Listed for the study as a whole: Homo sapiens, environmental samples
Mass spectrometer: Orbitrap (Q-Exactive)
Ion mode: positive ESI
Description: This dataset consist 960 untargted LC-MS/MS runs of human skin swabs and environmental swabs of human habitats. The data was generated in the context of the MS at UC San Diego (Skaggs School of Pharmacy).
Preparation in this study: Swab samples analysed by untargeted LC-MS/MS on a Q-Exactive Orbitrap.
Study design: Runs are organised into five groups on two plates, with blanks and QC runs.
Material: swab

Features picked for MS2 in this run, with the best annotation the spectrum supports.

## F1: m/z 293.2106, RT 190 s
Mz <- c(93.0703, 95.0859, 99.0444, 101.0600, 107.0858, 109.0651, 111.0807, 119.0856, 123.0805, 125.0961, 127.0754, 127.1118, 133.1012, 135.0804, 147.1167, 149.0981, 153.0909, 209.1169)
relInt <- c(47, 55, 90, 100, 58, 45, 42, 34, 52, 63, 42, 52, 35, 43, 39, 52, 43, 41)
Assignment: Ion formula C18H29O3+; adduct and structure open.
Peaks: 93.0703 C7H9+; 95.0859 C7H11+; 99.0444 C5H7O2+; 101.0600 C5H9O2+; 107.0858 C8H11+; 109.0651 C7H9O+; 111.0807 C7H11O+; 119.0856 C9H11+; 127.0754 C7H11O2+; 127.1118 C8H15O+; 133.1012 C10H13+; 147.1167 C11H15+; 153.0909 C9H13O2+; 209.1169 C12H17O3+ loss of C6H12

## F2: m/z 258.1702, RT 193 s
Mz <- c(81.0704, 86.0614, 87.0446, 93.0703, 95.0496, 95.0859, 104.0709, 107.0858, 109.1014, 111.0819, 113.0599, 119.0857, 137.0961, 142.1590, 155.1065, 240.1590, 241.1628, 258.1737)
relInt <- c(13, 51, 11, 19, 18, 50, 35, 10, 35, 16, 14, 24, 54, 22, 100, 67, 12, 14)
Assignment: Ion formula C13H24NO4+; adduct and structure open.
Peaks: 81.0704 C6H9+; 87.0446 C4H7O2+; 93.0703 C7H9+; 95.0496 C6H7O+; 95.0859 C7H11+; 104.0709 C4H10NO2+; 107.0858 C8H11+; 109.1014 C8H13+; 113.0599 C6H9O2+; 119.0857 C9H11+; 137.0961 C9H13O+; 142.1590 C9H20N+; 155.1065 C9H15O2+; 240.1590 C13H22NO3+ loss of H2O

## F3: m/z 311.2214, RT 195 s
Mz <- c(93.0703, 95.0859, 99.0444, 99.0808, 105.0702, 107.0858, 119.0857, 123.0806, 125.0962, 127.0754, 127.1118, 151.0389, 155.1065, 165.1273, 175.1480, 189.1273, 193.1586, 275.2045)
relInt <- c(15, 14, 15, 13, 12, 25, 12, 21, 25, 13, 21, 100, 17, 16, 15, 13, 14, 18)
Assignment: Ion formula C18H31O4+; adduct and structure open.
Peaks: 93.0703 C7H9+; 95.0859 C7H11+; 99.0444 C5H7O2+; 99.0808 C6H11O+; 105.0702 C8H9+; 107.0858 C8H11+; 119.0857 C9H11+; 127.0754 C7H11O2+; 127.1118 C8H15O+; 151.0389 C8H7O3+; 155.1065 C9H15O2+; 165.1273 C11H17O+; 175.1480 C13H19+; 193.1586 C13H21O+

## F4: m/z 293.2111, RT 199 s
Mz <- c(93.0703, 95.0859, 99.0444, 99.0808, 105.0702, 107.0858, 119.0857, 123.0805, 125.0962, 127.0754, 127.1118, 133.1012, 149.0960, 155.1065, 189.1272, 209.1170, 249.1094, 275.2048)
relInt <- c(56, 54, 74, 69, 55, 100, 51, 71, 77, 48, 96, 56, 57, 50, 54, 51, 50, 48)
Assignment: Ion formula C18H29O3+; adduct and structure open.
Peaks: 93.0703 C7H9+; 95.0859 C7H11+; 99.0444 C5H7O2+; 99.0808 C6H11O+; 105.0702 C8H9+; 107.0858 C8H11+; 119.0857 C9H11+; 127.0754 C7H11O2+; 127.1118 C8H15O+; 133.1012 C10H13+; 149.0960 C10H13O+; 155.1065 C9H15O2+; 189.1272 C13H17O+; 209.1170 C12H17O3+ loss of C6H12

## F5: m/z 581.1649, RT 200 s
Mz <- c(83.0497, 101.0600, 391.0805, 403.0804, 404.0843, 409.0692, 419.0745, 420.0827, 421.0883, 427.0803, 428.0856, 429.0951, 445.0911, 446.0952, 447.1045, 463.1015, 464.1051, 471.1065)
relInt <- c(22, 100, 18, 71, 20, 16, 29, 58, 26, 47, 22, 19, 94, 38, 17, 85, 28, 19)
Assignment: Ion C30H29O12+, likely [M+H]+ of C30H28O12; structure open.
Peaks: 83.0497 C5H7O+; 101.0600 C5H9O2+; 391.0805 C22H15O7+; 403.0804 C23H15O7+; 445.0911 C25H17O8+; 463.1015 C25H19O9+; 471.1065 C27H19O8+

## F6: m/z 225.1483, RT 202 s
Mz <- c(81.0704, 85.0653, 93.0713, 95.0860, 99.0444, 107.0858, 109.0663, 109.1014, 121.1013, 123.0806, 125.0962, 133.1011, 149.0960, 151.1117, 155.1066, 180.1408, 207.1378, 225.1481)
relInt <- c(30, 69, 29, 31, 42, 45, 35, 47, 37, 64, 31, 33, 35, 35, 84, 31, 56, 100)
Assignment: Ion formula C13H21O3+; adduct and structure open.
Peaks: 81.0704 C6H9+; 85.0653 C5H9O+; 95.0860 C7H11+; 99.0444 C5H7O2+; 107.0858 C8H11+; 109.1014 C8H13+; 133.1011 C10H13+ loss of C3H8O3; 149.0960 C10H13O+ loss of C3H8O2; 151.1117 C10H15O+ loss of C3H6O2; 155.1066 C9H15O2+ loss of C4H6O; 207.1378 C13H19O2+ loss of H2O; 225.1481 C13H21O3+ (precursor)

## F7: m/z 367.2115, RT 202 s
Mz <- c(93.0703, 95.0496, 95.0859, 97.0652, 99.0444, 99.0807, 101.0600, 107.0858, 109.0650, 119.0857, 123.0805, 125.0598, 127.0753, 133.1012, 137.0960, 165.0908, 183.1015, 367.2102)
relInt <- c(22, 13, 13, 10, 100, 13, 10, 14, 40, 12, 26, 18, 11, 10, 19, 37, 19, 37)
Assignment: Ion formula probably C20H31O6+.
Peaks: 93.0703 C7H9+; 95.0496 C6H7O+; 95.0859 C7H11+; 97.0652 C6H9O+; 99.0444 C5H7O2+; 99.0807 C6H11O+; 101.0600 C5H9O2+; 107.0858 C8H11+; 109.0650 C7H9O+; 119.0857 C9H11+; 125.0598 C7H9O2+; 127.0753 C7H11O2+; 133.1012 C10H13+; 137.0960 C9H13O+; 165.0908 C10H13O2+; 183.1015 C10H15O3+; 367.2102 C20H31O6+ (precursor)

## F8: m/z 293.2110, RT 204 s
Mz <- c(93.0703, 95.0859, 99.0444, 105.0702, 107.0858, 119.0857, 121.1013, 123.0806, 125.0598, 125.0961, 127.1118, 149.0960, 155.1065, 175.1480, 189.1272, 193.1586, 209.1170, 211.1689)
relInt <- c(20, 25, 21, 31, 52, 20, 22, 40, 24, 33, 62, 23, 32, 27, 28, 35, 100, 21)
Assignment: Ion formula C18H29O3+; adduct and structure open.
Peaks: 93.0703 C7H9+; 95.0859 C7H11+; 99.0444 C5H7O2+; 105.0702 C8H9+; 107.0858 C8H11+; 119.0857 C9H11+; 125.0598 C7H9O2+; 127.1118 C8H15O+; 149.0960 C10H13O+; 155.1065 C9H15O2+; 175.1480 C13H19+; 189.1272 C13H17O+; 193.1586 C13H21O+; 209.1170 C12H17O3+ loss of C6H12; 211.1689 C13H23O2+ loss of C5H6O

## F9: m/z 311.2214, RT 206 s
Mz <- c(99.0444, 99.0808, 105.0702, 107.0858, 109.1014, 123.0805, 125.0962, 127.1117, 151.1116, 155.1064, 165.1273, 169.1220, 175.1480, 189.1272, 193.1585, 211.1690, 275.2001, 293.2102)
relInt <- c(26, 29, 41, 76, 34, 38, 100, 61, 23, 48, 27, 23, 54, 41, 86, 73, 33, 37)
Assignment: Ion formula C18H31O4+; adduct and structure open.
Peaks: 99.0444 C5H7O2+; 99.0808 C6H11O+; 105.0702 C8H9+; 107.0858 C8H11+; 109.1014 C8H13+; 127.1117 C8H15O+; 151.1116 C10H15O+; 155.1064 C9H15O2+; 165.1273 C11H17O+; 169.1220 C10H17O2+; 175.1480 C13H19+; 193.1585 C13H21O+; 211.1690 C13H23O2+; 275.2001 C18H27O2+ loss of 2 H2O

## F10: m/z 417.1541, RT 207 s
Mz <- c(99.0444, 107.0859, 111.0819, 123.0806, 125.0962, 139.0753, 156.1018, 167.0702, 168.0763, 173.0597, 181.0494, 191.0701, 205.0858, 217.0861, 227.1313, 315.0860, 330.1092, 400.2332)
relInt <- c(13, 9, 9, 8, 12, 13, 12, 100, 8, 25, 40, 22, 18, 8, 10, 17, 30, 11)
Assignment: Ion formula C22H25O8+; adduct and structure open.
Peaks: 99.0444 C5H7O2+; 107.0859 C8H11+; 139.0753 C8H11O2+; 167.0702 C9H11O3+; 173.0597 C11H9O2+; 181.0494 C9H9O4+; 191.0701 C11H11O3+; 205.0858 C12H13O3+; 217.0861 C13H13O3+; 315.0860 C17H15O6+; 330.1092 C18H18O6+•

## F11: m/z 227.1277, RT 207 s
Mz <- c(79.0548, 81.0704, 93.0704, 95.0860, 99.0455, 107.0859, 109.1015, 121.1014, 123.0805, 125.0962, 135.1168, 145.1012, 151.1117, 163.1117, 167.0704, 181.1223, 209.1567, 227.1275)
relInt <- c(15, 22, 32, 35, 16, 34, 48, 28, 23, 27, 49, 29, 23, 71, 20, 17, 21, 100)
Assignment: Ion formula C12H19O4+; adduct and structure open.
Peaks: 79.0548 C6H7+; 81.0704 C6H9+; 93.0704 C7H9+; 95.0860 C7H11+; 107.0859 C8H11+; 109.1015 C8H13+; 135.1168 C10H15+ loss of C2H4O4; 145.1012 C11H13+ loss of CH6O4; 151.1117 C10H15O+ loss of C2H4O3; 163.1117 C11H15O+ loss of CH2O2 + H2O; 167.0704 C9H11O3+ loss of C3H8O; 181.1223 C11H17O2+ loss of CH2O2; 227.1275 C12H19O4+ (precursor)

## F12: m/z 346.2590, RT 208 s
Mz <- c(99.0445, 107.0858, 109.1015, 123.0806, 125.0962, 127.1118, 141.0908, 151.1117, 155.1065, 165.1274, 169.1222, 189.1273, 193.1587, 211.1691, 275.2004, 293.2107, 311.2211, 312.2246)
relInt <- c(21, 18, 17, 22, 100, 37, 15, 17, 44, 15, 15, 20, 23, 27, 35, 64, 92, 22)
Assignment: Ion C18H36NO5+, likely [M+NH4]+ of C18H32O5; structure open.
Peaks: 99.0445 C5H7O2+; 107.0858 C8H11+; 109.1015 C8H13+; 127.1118 C8H15O+; 141.0908 C8H13O2+; 151.1117 C10H15O+; 155.1065 C9H15O2+; 165.1274 C11H17O+; 169.1222 C10H17O2+; 189.1273 C13H17O+; 211.1691 C13H23O2+; 275.2004 C18H27O2+ loss of H9NO3; 293.2107 C18H29O3+ loss of 2 H2O + NH3; 311.2211 C18H31O4+ loss of H2O + NH3

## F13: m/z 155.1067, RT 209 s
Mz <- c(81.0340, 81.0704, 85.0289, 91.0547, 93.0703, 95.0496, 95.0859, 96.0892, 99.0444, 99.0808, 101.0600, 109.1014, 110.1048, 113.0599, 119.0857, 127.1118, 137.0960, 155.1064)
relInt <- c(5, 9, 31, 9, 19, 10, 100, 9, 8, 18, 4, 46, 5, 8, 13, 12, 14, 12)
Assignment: Ion formula C9H15O2+; adduct and structure open.
Peaks: 81.0340 C5H5O+ loss of C4H10O; 81.0704 C6H9+ loss of C3H6O2; 85.0289 C4H5O2+ loss of C5H10; 91.0547 C7H7+ loss of C2H8O2; 93.0703 C7H9+ loss of C2H6O2; 95.0496 C6H7O+ loss of C3H8O; 95.0859 C7H11+ loss of C2H4O2; 99.0444 C5H7O2+ loss of C4H8; 99.0808 C6H11O+ loss of C3H4O; 101.0600 C5H9O2+ loss of C4H6; 109.1014 C8H13+ loss of CH2O2; 113.0599 C6H9O2+ loss of C3H6; 119.0857 C9H11+ loss of 2 H2O; 127.1118 C8H15O+ loss of CO; 137.0960 C9H13O+ loss of H2O; 155.1064 C9H15O2+ (precursor)

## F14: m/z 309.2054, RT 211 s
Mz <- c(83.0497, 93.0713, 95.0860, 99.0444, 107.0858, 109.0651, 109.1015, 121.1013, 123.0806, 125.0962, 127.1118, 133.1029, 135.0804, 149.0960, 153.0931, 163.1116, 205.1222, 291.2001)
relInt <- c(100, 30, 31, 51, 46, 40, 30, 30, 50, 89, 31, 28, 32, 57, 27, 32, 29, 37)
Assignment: Ion formula C18H29O4+; adduct and structure open.
Peaks: 83.0497 C5H7O+; 95.0860 C7H11+; 99.0444 C5H7O2+; 107.0858 C8H11+; 109.0651 C7H9O+; 109.1015 C8H13+; 127.1118 C8H15O+; 149.0960 C10H13O+; 163.1116 C11H15O+; 205.1222 C13H17O2+

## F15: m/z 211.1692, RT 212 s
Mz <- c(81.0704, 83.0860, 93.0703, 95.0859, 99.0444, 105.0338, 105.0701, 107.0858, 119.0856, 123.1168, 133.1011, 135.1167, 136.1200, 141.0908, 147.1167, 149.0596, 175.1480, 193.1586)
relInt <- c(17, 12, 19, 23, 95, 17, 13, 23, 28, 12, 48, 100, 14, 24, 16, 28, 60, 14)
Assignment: Ion formula C13H23O2+; adduct and structure open.
Peaks: 81.0704 C6H9+; 83.0860 C6H11+; 93.0703 C7H9+; 95.0859 C7H11+; 99.0444 C5H7O2+; 105.0701 C8H9+; 107.0858 C8H11+; 123.1168 C9H15+ loss of C4H8O2; 133.1011 C10H13+ loss of C3H10O2; 135.1167 C10H15+ loss of C3H8O2; 141.0908 C8H13O2+ loss of C5H10; 147.1167 C11H15+ loss of C2H8O2; 175.1480 C13H19+ loss of 2 H2O; 193.1586 C13H21O+ loss of H2O

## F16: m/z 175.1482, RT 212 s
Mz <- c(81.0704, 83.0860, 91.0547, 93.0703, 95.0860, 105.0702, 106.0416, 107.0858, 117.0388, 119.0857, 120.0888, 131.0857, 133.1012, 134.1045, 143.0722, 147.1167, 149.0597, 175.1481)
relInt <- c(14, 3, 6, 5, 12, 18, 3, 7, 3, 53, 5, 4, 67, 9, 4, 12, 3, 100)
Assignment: Ion formula C13H19+; adduct and structure open.
Peaks: 81.0704 C6H9+ loss of C7H10; 91.0547 C7H7+ loss of C6H12; 93.0703 C7H9+ loss of C6H10; 95.0860 C7H11+ loss of C6H8; 105.0702 C8H9+ loss of C5H10; 107.0858 C8H11+ loss of C5H8; 119.0857 C9H11+ loss of C4H8; 131.0857 C10H11+ loss of C3H8; 133.1012 C10H13+ loss of C3H6; 147.1167 C11H15+ loss of C2H4; 175.1481 C13H19+ (precursor)
Ranked candidates for C13H20O [M+H-H2O]+: 2,5,5-trimethyl-1,3,6,7-tetrahydronaphthalen-2-ol, CC1(O)CC=C2C(=CCCC2(C)C)C1 (0.12); CC1=CC2=CC(O)CC(C)(C)C2CC1 (in silico) (0.03); not listed (0.85)

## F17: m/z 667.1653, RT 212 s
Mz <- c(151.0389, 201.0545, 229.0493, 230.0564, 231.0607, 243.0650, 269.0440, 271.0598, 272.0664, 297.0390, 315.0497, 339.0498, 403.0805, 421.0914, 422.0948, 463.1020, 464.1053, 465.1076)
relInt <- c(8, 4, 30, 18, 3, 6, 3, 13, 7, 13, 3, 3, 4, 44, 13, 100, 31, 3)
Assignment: Ion C33H31O15+, likely [M+H]+ of C33H30O15; structure open.
Peaks: 151.0389 C8H7O3+; 201.0545 C12H9O3+; 229.0493 C13H9O4+; 243.0650 C14H11O4+; 271.0598 C15H11O5+; 297.0390 C16H9O6+; 421.0914 C23H17O8+; 463.1020 C25H19O9+

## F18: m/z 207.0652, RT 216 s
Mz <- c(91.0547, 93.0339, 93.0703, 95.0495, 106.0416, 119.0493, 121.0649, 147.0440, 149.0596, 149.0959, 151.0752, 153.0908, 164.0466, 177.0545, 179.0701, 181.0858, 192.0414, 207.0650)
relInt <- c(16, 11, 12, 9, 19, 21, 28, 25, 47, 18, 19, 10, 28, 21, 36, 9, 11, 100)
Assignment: Ion formula C11H11O4+; adduct and structure open.
Peaks: 91.0547 C7H7+; 93.0339 C6H5O+; 93.0703 C7H9+; 95.0495 C6H7O+; 106.0416 C7H6O+•; 119.0493 C8H7O+ loss of C3H4O3; 121.0649 C8H9O+ loss of C3H2O3; 147.0440 C9H7O2+ loss of C2H4O2; 149.0596 C9H9O2+ loss of C2H2O2; 151.0752 C9H11O2+ loss of C2O2; 164.0466 C9H8O3+•; 177.0545 C10H9O3+ loss of CH2O; 179.0701 C10H11O3+ loss of CO; 192.0414 C10H8O4+•; 207.0650 C11H11O4+ (precursor)

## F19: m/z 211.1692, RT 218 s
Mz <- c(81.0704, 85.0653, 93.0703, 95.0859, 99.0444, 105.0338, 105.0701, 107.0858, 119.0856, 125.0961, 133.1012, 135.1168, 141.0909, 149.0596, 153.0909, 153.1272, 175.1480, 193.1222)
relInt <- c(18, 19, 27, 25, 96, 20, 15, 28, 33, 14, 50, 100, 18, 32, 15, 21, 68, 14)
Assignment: Ion C13H23O2+, likely [M+H]+ of C13H22O2; structure open.
Peaks: 81.0704 C6H9+; 85.0653 C5H9O+; 93.0703 C7H9+; 95.0859 C7H11+; 99.0444 C5H7O2+; 105.0701 C8H9+; 107.0858 C8H11+; 133.1012 C10H13+ loss of C3H10O2; 135.1168 C10H15+ loss of C3H8O2; 141.0909 C8H13O2+ loss of C5H10; 153.0909 C9H13O2+ loss of C4H10; 153.1272 C10H17O+ loss of C3H6O; 175.1480 C13H19+ loss of 2 H2O

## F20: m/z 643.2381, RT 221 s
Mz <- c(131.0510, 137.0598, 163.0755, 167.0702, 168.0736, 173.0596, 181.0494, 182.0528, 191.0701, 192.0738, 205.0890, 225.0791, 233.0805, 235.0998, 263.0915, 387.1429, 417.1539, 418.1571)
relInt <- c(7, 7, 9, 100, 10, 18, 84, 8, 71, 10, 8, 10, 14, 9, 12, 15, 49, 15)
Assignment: Ion C33H39O13+, likely [M+H]+ of C33H38O13; structure open. Class: Furanoid lignans.
Peaks: 137.0598 C8H9O2+; 163.0755 C10H11O2+; 167.0702 C9H11O3+; 173.0596 C11H9O2+; 181.0494 C9H9O4+; 191.0701 C11H11O3+; 233.0805 C13H13O4+; 263.0915 C14H15O5+; 417.1539 C22H25O8+

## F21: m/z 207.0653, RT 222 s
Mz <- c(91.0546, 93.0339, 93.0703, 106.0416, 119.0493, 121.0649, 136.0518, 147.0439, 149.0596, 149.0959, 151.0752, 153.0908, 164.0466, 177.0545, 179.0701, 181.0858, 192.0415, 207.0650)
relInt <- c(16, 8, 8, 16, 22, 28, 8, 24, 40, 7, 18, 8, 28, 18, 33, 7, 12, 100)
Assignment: Ion formula C11H11O4+; adduct and structure open.
Peaks: 91.0546 C7H7+; 93.0339 C6H5O+; 93.0703 C7H9+; 106.0416 C7H6O+•; 119.0493 C8H7O+ loss of C3H4O3; 121.0649 C8H9O+ loss of C3H2O3; 136.0518 C8H8O2+•; 147.0439 C9H7O2+ loss of C2H4O2; 149.0596 C9H9O2+ loss of C2H2O2; 151.0752 C9H11O2+ loss of C2O2; 164.0466 C9H8O3+•; 177.0545 C10H9O3+ loss of CH2O; 179.0701 C10H11O3+ loss of CO; 192.0415 C10H8O4+•; 207.0650 C11H11O4+ (precursor)

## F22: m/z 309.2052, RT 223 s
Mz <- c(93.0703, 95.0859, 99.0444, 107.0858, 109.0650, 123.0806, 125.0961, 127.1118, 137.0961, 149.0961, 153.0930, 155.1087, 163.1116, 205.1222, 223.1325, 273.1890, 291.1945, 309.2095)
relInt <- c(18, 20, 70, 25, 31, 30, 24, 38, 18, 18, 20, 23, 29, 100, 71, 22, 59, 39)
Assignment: Ion formula C18H29O4+; adduct and structure open.
Peaks: 93.0703 C7H9+; 95.0859 C7H11+; 99.0444 C5H7O2+; 107.0858 C8H11+; 109.0650 C7H9O+; 127.1118 C8H15O+; 137.0961 C9H13O+; 149.0961 C10H13O+; 163.1116 C11H15O+; 205.1222 C13H17O2+; 223.1325 C13H19O3+ loss of C5H10O; 309.2095 C18H29O4+ (precursor)

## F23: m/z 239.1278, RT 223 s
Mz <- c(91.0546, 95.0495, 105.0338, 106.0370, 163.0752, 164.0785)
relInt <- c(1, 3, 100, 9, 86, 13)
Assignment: Ion C13H19O4+, likely [M+H]+ of C13H18O4; structure open. Class: Benzene and substituted derivatives.
Peaks: 105.0338 C7H5O+; 163.0752 C10H11O2+ loss of C3H8O2

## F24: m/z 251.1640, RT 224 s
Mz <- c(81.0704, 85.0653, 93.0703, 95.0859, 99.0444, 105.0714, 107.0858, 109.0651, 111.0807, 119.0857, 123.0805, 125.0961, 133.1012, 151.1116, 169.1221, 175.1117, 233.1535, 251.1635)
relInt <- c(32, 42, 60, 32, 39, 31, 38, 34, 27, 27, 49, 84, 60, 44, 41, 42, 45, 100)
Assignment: Ion formula C15H23O3+; adduct and structure open.
Peaks: 81.0704 C6H9+; 85.0653 C5H9O+; 93.0703 C7H9+; 95.0859 C7H11+; 99.0444 C5H7O2+; 107.0858 C8H11+; 109.0651 C7H9O+; 111.0807 C7H11O+; 119.0857 C9H11+; 133.1012 C10H13+; 151.1116 C10H15O+; 169.1221 C10H17O2+ loss of C5H6O; 175.1117 C12H15O+ loss of C3H8O2; 233.1535 C15H21O2+ loss of H2O; 251.1635 C15H23O3+ (precursor)

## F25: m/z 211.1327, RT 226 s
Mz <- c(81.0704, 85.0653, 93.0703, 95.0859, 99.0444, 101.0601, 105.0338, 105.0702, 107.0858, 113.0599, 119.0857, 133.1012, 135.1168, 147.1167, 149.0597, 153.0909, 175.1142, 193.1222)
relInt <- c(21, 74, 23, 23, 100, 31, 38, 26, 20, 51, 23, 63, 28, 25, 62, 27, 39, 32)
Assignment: Ion formula C12H19O3+; adduct and structure open.
Peaks: 81.0704 C6H9+; 85.0653 C5H9O+; 93.0703 C7H9+; 95.0859 C7H11+; 99.0444 C5H7O2+; 101.0601 C5H9O2+; 105.0338 C7H5O+; 105.0702 C8H9+; 107.0858 C8H11+; 113.0599 C6H9O2+ loss of C6H10O; 119.0857 C9H11+ loss of C3H8O3; 133.1012 C10H13+ loss of C2H6O3; 135.1168 C10H15+ loss of C2H4O3; 147.1167 C11H15+ loss of CH2O2 + H2O; 149.0597 C9H9O2+ loss of C3H10O; 153.0909 C9H13O2+ loss of C3H6O; 193.1222 C12H17O2+ loss of H2O

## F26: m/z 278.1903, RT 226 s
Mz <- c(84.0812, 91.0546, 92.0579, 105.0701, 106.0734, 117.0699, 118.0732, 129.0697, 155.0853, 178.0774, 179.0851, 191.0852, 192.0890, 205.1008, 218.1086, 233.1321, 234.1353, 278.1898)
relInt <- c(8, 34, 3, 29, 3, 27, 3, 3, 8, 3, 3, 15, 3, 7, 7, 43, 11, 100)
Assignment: Neutral formula C20H23N ([M+H]+); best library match Amitriptyline, SMILES CN(C)CCC=C1c2ccccc2CCc2ccccc21. A positional isomer or stereoisomer could give the same spectrum.
Peaks: 84.0812 C5H10N+; 91.0546 C7H7+ benzyl/tropylium; 105.0701 C8H9+; 117.0699 C9H9+; 129.0697 C10H9+; 155.0853 C12H11+; 179.0851 C14H11+ loss of C6H13N; 191.0852 C15H11+ loss of C5H13N; 205.1008 C16H13+ loss of C4H11N; 218.1086 C17H14+•; 233.1321 C18H17+ loss of C2H7N; 278.1898 C20H24N+ (precursor)

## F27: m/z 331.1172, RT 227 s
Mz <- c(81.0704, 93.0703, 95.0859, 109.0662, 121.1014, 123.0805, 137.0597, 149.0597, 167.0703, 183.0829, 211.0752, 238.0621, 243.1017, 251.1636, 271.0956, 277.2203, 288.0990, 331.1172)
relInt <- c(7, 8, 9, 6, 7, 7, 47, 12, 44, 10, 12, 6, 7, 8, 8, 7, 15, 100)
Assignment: Ion C18H19O6+, likely [M+H]+ of C18H18O6; structure open.
Peaks: 81.0704 C6H9+; 93.0703 C7H9+; 95.0859 C7H11+; 137.0597 C8H9O2+; 149.0597 C9H9O2+; 167.0703 C9H11O3+; 211.0752 C14H11O2+; 238.0621 C15H10O3+•; 243.1017 C15H15O3+ loss of C3H4O3; 288.0990 C16H16O5+•; 331.1172 C18H19O6+ (precursor)

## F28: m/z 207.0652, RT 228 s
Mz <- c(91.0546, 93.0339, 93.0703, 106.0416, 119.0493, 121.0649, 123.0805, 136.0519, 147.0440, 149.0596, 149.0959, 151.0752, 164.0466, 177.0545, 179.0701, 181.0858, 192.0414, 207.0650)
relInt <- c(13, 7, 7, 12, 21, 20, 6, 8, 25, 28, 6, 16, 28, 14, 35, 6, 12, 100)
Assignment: Ion formula C11H11O4+; adduct and structure open.
Peaks: 91.0546 C7H7+; 93.0339 C6H5O+; 93.0703 C7H9+; 106.0416 C7H6O+•; 119.0493 C8H7O+ loss of C3H4O3; 121.0649 C8H9O+ loss of C3H2O3; 136.0519 C8H8O2+•; 147.0440 C9H7O2+ loss of C2H4O2; 149.0596 C9H9O2+ loss of C2H2O2; 151.0752 C9H11O2+ loss of C2O2; 164.0466 C9H8O3+•; 177.0545 C10H9O3+ loss of CH2O; 179.0701 C10H11O3+ loss of CO; 192.0414 C10H8O4+•; 207.0650 C11H11O4+ (precursor)
Ranked candidates: 4-(hydroxymethyl)-5,7-dimethoxy-3H-2-benzofuran-1-one, COc1cc(OC)c2c(c1CO)COC2=O as [M+H-H2O]+ (0.07); 5,7-dimethoxy-1-benzofuran-2-carbaldehyde, COc1cc(OC)c2oc(C=O)cc2c1 as [M+H]+ (0.04); not listed (0.89)

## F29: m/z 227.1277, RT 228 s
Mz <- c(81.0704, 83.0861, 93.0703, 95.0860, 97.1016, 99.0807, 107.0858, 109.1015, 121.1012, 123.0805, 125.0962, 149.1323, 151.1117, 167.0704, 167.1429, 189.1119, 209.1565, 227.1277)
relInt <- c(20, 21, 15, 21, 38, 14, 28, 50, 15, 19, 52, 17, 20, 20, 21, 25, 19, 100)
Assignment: Ion formula C12H19O4+; adduct and structure open. Possibly formed in the source.
Peaks: 81.0704 C6H9+; 83.0861 C6H11+; 93.0703 C7H9+; 95.0860 C7H11+; 97.1016 C7H13+; 99.0807 C6H11O+; 107.0858 C8H11+; 109.1015 C8H13+; 149.1323 C11H17+ loss of CH2O4; 151.1117 C10H15O+ loss of C2H4O3; 167.0704 C9H11O3+ loss of C3H8O; 189.1119 C9H17O4+ loss of C3H2; 227.1277 C12H19O4+ (precursor)
